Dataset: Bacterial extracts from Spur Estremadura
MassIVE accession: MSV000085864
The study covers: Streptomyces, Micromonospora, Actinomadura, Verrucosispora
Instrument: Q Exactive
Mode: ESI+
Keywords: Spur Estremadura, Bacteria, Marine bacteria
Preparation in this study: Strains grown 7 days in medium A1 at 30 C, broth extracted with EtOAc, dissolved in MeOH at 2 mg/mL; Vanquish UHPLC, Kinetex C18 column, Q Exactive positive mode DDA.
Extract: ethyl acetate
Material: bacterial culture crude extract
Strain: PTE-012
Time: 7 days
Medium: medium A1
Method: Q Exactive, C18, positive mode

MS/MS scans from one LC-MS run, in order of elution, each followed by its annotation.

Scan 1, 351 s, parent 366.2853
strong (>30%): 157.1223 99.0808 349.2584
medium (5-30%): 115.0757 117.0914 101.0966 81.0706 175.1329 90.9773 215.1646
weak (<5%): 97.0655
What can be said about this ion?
C18H40NO6+; most likely C18H36O6 as [M+NH4]+. No structure assigned. Estimated probability 0.95.
Peaks:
349.2584: C18H37O6+
175.1329: C9H19O3+
157.1223: C9H17O2+
117.0914: C6H13O2+
115.0757: C6H11O2+
101.0966: C6H13O+
99.0808: C6H11O+
81.0706: C6H9+
Possible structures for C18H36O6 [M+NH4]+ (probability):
17% C=CCOCC(C)OCC(C)OCC(C)OCC(C)OCC(C)O
11% CC1COC(C)COC(C)COC(C)COC(C)COC(C)CO1
7% 1,5,9,13,17,21-hexaoxacyclotetracosane, C1COCCCOCCCOCCCOCCCOCCCOC1
4% C=CCOC(C)COC(C)COC(C)COC(C)COC(C)CO
61% something else

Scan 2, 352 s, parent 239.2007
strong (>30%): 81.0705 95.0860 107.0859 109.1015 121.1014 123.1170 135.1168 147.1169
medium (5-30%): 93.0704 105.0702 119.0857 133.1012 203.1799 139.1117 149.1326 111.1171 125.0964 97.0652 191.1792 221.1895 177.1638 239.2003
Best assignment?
Ion formula C15H27O2+; adduct and structure open. Estimated probability 1.00.
Peaks:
239.2003: C15H27O2+ precursor
221.1895: C15H25O+
203.1799: C15H23+
191.1792: C14H23+
177.1638: C13H21+
149.1326: C11H17+
139.1117: C9H15O+
135.1168: C10H15+
125.0964: C8H13O+
123.1170: C9H15+
121.1014: C9H13+
119.0857: C9H11+
111.1171: C8H15+
109.1015: C8H13+
107.0859: C8H11+
105.0702: C8H9+
97.0652: C6H9O+
95.0860: C7H11+
93.0704: C7H9+
81.0705: C6H9+

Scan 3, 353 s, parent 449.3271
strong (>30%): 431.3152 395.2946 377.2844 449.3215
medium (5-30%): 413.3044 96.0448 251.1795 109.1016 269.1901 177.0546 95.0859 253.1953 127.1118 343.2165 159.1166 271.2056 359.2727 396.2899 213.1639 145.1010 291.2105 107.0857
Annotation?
Ion formula C27H45O5+; adduct and structure open. Class: Steroids and steroid derivatives. Estimated probability 0.99.
Peaks:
449.3215: C27H45O5+ precursor
431.3152: C27H43O4+
413.3044: C27H41O3+
395.2946: C27H39O2+
377.2844: C27H37O+
359.2727: C27H35+
271.2056: C19H27O+
213.1639: C16H21+
177.0546: C10H9O3+
159.1166: C12H15+
145.1010: C11H13+
127.1118: C8H15O+
109.1016: C8H13+
107.0857: C8H11+
95.0859: C7H11+

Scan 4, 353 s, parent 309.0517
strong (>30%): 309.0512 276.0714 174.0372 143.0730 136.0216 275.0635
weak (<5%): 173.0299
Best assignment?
C17H13N2S2+; most likely C17H12N2S2 as [M+H]+. No structure assigned. Estimated probability 0.99.
Peaks:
309.0512: C17H13N2S2+ precursor
276.0714: C17H12N2S+•
275.0635: C17H11N2S+
174.0372: C10H8NS+
143.0730: C10H9N+•
136.0216: C7H6NS+

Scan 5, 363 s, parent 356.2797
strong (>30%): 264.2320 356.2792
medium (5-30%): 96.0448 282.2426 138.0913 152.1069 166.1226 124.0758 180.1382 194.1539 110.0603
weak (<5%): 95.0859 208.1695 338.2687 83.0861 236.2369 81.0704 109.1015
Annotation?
Ion formula C20H38NO4+; adduct and structure open. Estimated probability 1.00.
Peaks:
356.2792: C20H38NO4+ precursor
338.2687: C20H36NO3+
282.2426: C17H32NO2+
264.2320: C17H30NO+
208.1695: C13H22NO+
194.1539: C12H20NO+
180.1382: C11H18NO+
166.1226: C10H16NO+
152.1069: C9H14NO+
138.0913: C8H12NO+
124.0758: C7H10NO+
110.0603: C6H8NO+
96.0448: C5H6NO+
95.0859: C7H11+
83.0861: C6H11+

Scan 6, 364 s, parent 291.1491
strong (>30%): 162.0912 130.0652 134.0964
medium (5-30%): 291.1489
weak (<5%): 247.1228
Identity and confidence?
Ion formula C19H19N2O+; adduct and structure open. Estimated probability 0.99.
Peaks:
291.1489: C19H19N2O+ precursor
247.1228: C17H15N2+
162.0912: C10H12NO+
134.0964: C9H12N+
130.0652: C9H8N+

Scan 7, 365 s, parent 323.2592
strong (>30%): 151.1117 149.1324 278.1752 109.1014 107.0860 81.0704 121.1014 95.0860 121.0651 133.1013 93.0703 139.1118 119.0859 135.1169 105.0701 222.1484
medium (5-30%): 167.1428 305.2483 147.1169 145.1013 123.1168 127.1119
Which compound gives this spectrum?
Ion formula C20H35O3+; adduct and structure open. Estimated probability 0.99.
Peaks:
305.2483: C20H33O2+
167.1428: C11H19O+
151.1117: C10H15O+
149.1324: C11H17+
147.1169: C11H15+
145.1013: C11H13+
139.1118: C9H15O+
135.1169: C10H15+
133.1013: C10H13+
127.1119: C8H15O+
123.1168: C9H15+
121.1014: C9H13+
121.0651: C8H9O+
119.0859: C9H11+
109.1014: C8H13+
107.0860: C8H11+
105.0701: C8H9+
95.0860: C7H11+
93.0703: C7H9+
81.0704: C6H9+

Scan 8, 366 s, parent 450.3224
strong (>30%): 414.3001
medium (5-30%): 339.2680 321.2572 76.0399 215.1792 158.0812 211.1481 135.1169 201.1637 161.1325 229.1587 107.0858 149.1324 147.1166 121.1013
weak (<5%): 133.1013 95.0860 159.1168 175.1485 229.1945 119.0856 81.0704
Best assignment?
[M+H]+ of C26H43NO5: Glycoursodeoxycholic acid, CC(CCC(=O)NCC(=O)O)C1CCC2C3C(O)CC4CC(O)CCC4(C)C3CCC12C, or an isomer much like it. Class: Steroids and steroid derivatives. Estimated probability 0.98.
Peaks:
414.3001: C26H40NO3+
339.2680: C24H35O+
321.2572: C24H33+
229.1945: C17H25+
229.1587: C16H21O+
215.1792: C16H23+
211.1481: C16H19+
201.1637: C15H21+
175.1485: C13H19+
161.1325: C12H17+
159.1168: C12H15+
158.0812: C7H12NO3+
149.1324: C11H17+
147.1166: C11H15+
135.1169: C10H15+
133.1013: C10H13+
121.1013: C9H13+
119.0856: C9H11+
107.0858: C8H11+
95.0860: C7H11+
81.0704: C6H9+
76.0399: C2H6NO2+
Possible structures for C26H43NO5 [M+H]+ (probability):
30% glycodeoxycholic acid, CC(CCC(=O)NCC(=O)O)C1CCC2C3CCC4CC(O)CCC4(C)C3CC(O)C12C
11% Glycoursodeoxycholic acid, CC(CCC(=O)NCC(=O)O)C1CCC2C3C(O)CC4CC(O)CCC4(C)C3CCC12C
59% something else
